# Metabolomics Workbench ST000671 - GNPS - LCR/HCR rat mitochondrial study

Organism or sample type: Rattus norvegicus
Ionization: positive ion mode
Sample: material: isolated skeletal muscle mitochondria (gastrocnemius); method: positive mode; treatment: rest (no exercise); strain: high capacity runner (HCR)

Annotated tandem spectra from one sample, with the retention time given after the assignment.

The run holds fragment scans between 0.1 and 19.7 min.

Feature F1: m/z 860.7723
339.2943 5
561.4868 12 C36H65O4+
563.4990 16 C36H67O4+
565.5252 5
573.4853 6 C37H65O4+
575.5040 10 C37H67O4+
577.5142 7 C37H69O4+
587.5091 14
589.5086 6
589.5247 4
601.5240 7
603.5334 7 C39H71O4+
843.7268 7
860.7649 100 C54H102NO6+ precursor
Which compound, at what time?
Composition C54H102NO6+; not identified further. Likely class: Glycerolipids. Retention 620 s.

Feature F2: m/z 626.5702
313.2732 11 C19H37O3+
325.2673 10
327.2873 48 C20H39O3+
339.2885 51 C21H39O3+
341.3034 12 C21H41O3+
353.2980 12
591.5349 100 C38H71O4+ loss of H2O + NH3
609.5381 30
626.5686 67 C38H76NO5+ precursor
Annotation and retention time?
Lipid: DG 17:0_18:1 (C38H72O5, [M+NH4]+). Retention 492 s.

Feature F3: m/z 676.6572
264.2677 36 C18H34N+
277.2088 4
282.2791 5 C18H36NO+
603.4167 4
616.1740 11
640.6414 12 C44H82NO+ loss of 2 H2O
658.6487 100 C44H84NO2+ loss of H2O
659.4675 8
676.6564 32 C44H86NO3+ precursor
Annotation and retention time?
Cer 18:1;O2/26:1, C44H85NO3, [M+H]+; ceramide by its class-specific fragments. Retention 535 s.

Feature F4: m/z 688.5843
133.0906 6
187.1438 3
201.1604 4
215.1788 4 C16H23+
295.2407 6 C22H31+
313.2530 8 C22H33O+
341.3040 46 C21H41O3+
387.2896 29 C25H39O3+
503.2919 3
601.4813 4 C38H65O5+ loss of C5H13N
653.5468 29 C43H73O4+ loss of H2O + NH3
671.5588 60 C43H75O5+ loss of NH3
688.5850 100 C43H78NO5+ precursor
Which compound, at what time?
diacylglycerol; DG 18:0_22:5; C43H74O5; [M+NH4]+. Retention 486 s.

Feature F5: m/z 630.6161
252.2688 4 C17H34N+
264.2688 43 C18H34N+
282.2788 8 C18H36NO+
600.6104 3 C41H78NO+ loss of CH2O
612.6100 10 C42H78NO+ loss of H2O
630.6158 100 C42H80NO2+ precursor
Identity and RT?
Composition C42H80NO2+; not identified further. Likely class: Sphingolipids. Retention 506 s.

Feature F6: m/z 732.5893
133.0858 2
184.0720 6 C5H15NO4P+
313.2733 6 C19H37O3+
322.3502 1
341.3054 19 C21H41O3+
392.2856 11
420.3159 2
420.3307 3
464.3106 1 C23H47NO6P+
591.5345 1 C38H71O4+ loss of C3H12NO3P
591.5591 3
591.5760 2
603.3901 2
732.5790 100
Annotation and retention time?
Composition C41H83NO7P+; not identified further. Likely class: Glycerophospholipids. Retention 487 s.

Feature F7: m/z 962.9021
549.4932 2
551.5032 1 C35H67O4+
563.5013 2 C36H67O4+
577.5179 14 C37H69O4+
605.5540 2 C39H73O4+
661.6145 5 C43H81O4+
663.6290 21 C43H83O4+
675.6266 1 C44H83O4+
689.6442 21 C45H85O4+
691.6597 5 C45H87O4+
703.6606 1 C46H87O4+
927.8068 2
962.9109 100 C61H120NO6+ precursor
What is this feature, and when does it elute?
Best ion formula, uncertain: C61H120NO6+. Retention 691 s.

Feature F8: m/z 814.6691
88.0753 14 C4H10NO+
88.1137 61
184.0732 100 C5H15NO4P+
185.0773 5
629.5466 27
673.4977 17
745.5013 7
745.5189 20
747.4954 28
763.4999 18
763.5468 7
779.5104 25
779.5754 11
796.5344 11
What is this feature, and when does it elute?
The ion is best explained as C47H93NO7P+. Retention 533 s.

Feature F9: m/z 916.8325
591.5153 1
601.5200 8 C39H69O4+
603.5315 6 C39H71O4+
612.8786 2
614.6263 1 C42H80NO+
615.5295 6 C40H71O4+
617.5483 17 C40H73O4+
619.5644 11 C40H75O4+
629.5516 2 C41H73O4+
643.5635 2 C42H75O4+
898.8890 7
899.8006 2 C58H107O6+ loss of NH3
899.8351 1
916.8270 100 C58H110NO6+ precursor
Which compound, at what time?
triacylglycerol; TG 55:3; C58H106O6; [M+NH4]+. Retention 646 s.

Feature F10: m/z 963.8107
59.0633 6
878.7228 95 C56H96NO6+ loss of C5H11N
903.7147 5
963.8077 100 C61H107N2O6+ precursor
Identity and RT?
Composition C61H107N2O6+; not identified further. This ion alone may not settle the call. Retention 611 s.

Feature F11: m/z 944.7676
311.2327 1
313.2718 2 C19H37O3+
597.4738 1
597.4984 1 C43H65O+
599.5001 11 C39H67O4+
623.4998 6 C41H67O4+
625.5152 6 C41H69O4+
645.4787 2
647.5080 2
671.4955 3
671.5254 1 C42H71O6+
886.6757 7
927.7354 5 C61H99O6+ loss of NH3
944.7645 100 C61H102NO6+ precursor
Identity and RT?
[M+NH4]+ of TG 58:10, C61H98O6 (rule-based lipid annotation). Retention 598 s.

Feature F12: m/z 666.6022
277.2130 5
337.2742 21 C21H37O3+
341.3043 9 C21H41O3+
365.3080 10
367.3188 9 C23H43O3+
369.3352 23 C23H45O3+
551.5020 8 C35H67O4+ loss of C6H13NO
631.5652 100 C41H75O4+ loss of H2O + NH3
649.4411 34
649.5741 7 C41H77O5+ loss of NH3
666.6054 83 C41H80NO5+ precursor
What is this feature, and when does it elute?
Level 3: DG 38:2 | C41H76O5 | [M+NH4]+. Retention 513 s.

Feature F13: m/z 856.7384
502.3231 4
559.4672 14 C36H63O4+
561.4893 12 C36H65O4+
573.4684 4
583.4536 3
597.4938 19
599.4861 2
599.5104 11
673.5212 9
761.4927 6
797.4852 3
797.5211 1
839.7161 8 C54H95O6+ loss of NH3
856.7373 100 C54H98NO6+ precursor
What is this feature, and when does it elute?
Composition C54H98NO6+; not identified further. Retention 594 s.

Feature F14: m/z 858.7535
549.4880 3 C35H65O4+
559.4684 11 C36H63O4+
561.4868 16 C36H65O4+
563.5026 6 C36H67O4+
571.4826 3
573.4904 9 C37H65O4+
575.4716 3
575.5120 7
585.4846 9 C38H65O4+
599.4973 8
601.5229 14 C39H69O4+
603.5143 6
841.7338 5
858.7551 100 C54H100NO6+ precursor
Annotation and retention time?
Composition C54H100NO6+; not identified further. Likely class: Glycerolipids. Retention 607 s.

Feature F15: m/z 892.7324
311.2542 1
547.4695 8 C35H63O4+
571.4692 4 C37H63O4+
573.4893 16 C37H65O4+
595.4771 4
597.4818 1
619.4648 1
621.4868 4 C41H65O4+
651.5297 2 C43H71O4+
827.6652 2
857.7131 2
875.7025 3
875.7376 2
892.7411 100 C57H98NO6+ precursor
Identity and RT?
Composition C57H98NO6+; not identified further. Likely class: Glycerolipids. Retention 585 s.

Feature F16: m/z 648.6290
262.2515 11 C18H32N+
264.2679 30 C18H34N+
612.5992 12
630.6166 100 C42H80NO2+ loss of H2O
648.6289 29 C42H82NO3+ precursor
What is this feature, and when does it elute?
Composition C42H82NO3+; not identified further. Likely class: Sphingolipids. Retention 509 s.

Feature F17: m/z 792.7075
184.0744 4
285.2422 4 C17H33O3+
493.4209 10 C31H57O4+
519.4360 12 C33H59O4+
521.4524 36 C33H61O4+
523.4795 4
533.4655 6
535.4725 4 C34H63O4+
547.4719 20 C35H63O4+
549.4886 13 C35H65O4+
551.5090 5
577.5209 5 C37H69O4+
651.5322 69
792.7038 100 C49H94NO6+ precursor
Identity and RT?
Lipid: TG 46:2 (C49H90O6, [M+NH4]+). Retention 594 s.

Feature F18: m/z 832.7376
184.0733 5
311.2529 3
533.4495 4
535.4711 13 C34H63O4+
537.4836 7 C34H65O4+
547.4672 6 C35H63O4+
559.4672 13 C36H63O4+
561.4720 5
561.4908 16 C36H65O4+
573.4827 11 C37H65O4+
575.4990 18 C37H67O4+
814.7896 4
814.8137 4
832.7357 100 C52H98NO6+ precursor
Annotation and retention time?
Composition C52H98NO6+; not identified further. Retention 604 s.

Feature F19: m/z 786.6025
184.0725 13 C5H15NO4P+
207.9969 1
645.4669 1
699.4865 1
743.4350 1
786.5947 100 C44H85NO8P+ precursor
Annotation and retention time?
phosphatidylcholine; PC 36:2; C44H84NO8P; [M+H]+. Retention 752 s.

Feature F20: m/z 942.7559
337.2699 1
595.4727 2 C39H63O4+
597.4897 12
621.4896 5
623.5042 6 C41H67O4+
645.4924 2
647.5059 1 C43H67O4+
649.5154 1 C43H69O4+
697.5275 2
882.5877 1
925.5733 1
925.7213 2 C61H97O6+ loss of NH3
925.7455 1
942.7563 100 C61H100NO6+ precursor
Identity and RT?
Composition C61H100NO6+; not identified further. Likely class: Glycerolipids. Retention 585 s.

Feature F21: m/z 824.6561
138.0561 21 C7H8NO2+
184.0730 100 C5H15NO4P+
224.0852 18
226.1074 48 C11H16NO4+
573.4836 29 C37H65O4+
627.5328 30 C41H71O4+ loss of C7H20NO3P
651.5443 25 C40H76O4P+ loss of C8H15NO3
665.5118 36
764.5808 44
765.4930 50
765.6102 22 C46H86O6P+ loss of C2H5NO
789.5586 22
806.4938 17
806.5481 68
What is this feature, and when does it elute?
ether phosphatidylcholine; PC O-40:4; C48H90NO7P; [M+H]+. Retention 536 s.

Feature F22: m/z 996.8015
311.2282 3
623.5071 4
649.5041 6
649.5259 2
651.5338 21 C43H71O4+
697.5174 7 C47H69O4+
851.6926 5 C58H91O4+ loss of C7H15NO2
927.7458 2 C61H99O6+ loss of C4H7N
979.7233 9
979.7852 3
996.8019 100 C65H106NO6+ precursor
Which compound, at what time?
Composition C65H106NO6+; not identified further. Likely class: Glycerolipids. Retention 608 s.

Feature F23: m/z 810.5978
184.0730 11 C5H15NO4P+
185.0788 1
565.5223 1
621.2601 1
669.4813 1 C38H70O7P+ loss of C8H15NO
767.4349 1
793.4797 4
793.5105 2
810.5989 100 C46H85NO8P+ precursor
Identity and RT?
Level 3: PC 38:4 | C46H84NO8P | [M+H]+. Only the total of carbons and double bonds is known. Retention 722 s.

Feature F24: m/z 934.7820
229.1917 1
311.2375 5 C22H31O+
589.4998 2 C41H65O2+
589.5228 31
635.5012 3 C42H67O4+
637.5095 2
637.5305 7
693.3520 4
852.7098 25 C54H94NO6+ loss of C6H10
917.7322 3
934.7837 100 C60H104NO6+ precursor
Identity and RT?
Composition C60H104NO6+; not identified further. Likely class: Glycerolipids. Retention 610 s.

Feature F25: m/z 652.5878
100.1130 5
295.1955 7
327.2761 6
327.2930 6
337.2736 9 C21H37O3+
337.2818 10
339.2913 15
353.3063 16 C22H41O3+
355.3220 20 C22H43O3+
365.3037 8 C23H41O3+
617.5469 100 C40H73O4+ loss of H2O + NH3
635.3697 7
635.4017 8
635.5511 6
Annotation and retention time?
C40H78NO5+; most likely C40H74O5 as [M+NH4]+. No structure assigned. Likely class: Glycerolipids. Retention 497 s.

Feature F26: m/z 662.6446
262.2515 18 C18H32N+
264.2638 5
644.6342 100 C43H82NO2+ loss of H2O
662.6401 48 C43H84NO3+ precursor
What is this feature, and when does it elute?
C43H84NO3+; most likely C43H83NO3 as [M+H]+. No structure assigned. Retention 522 s.

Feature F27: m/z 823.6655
618.6220 1
640.5988 11
640.6607 1 C41H86NO3+ loss of C5H7NNaO3P
764.5988 17
823.6639 100 C46H93N2NaO6P+ precursor
Which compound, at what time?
[M+Na]+ of SM 41:1;O2, C46H93N2O6P. Retention 487 s.
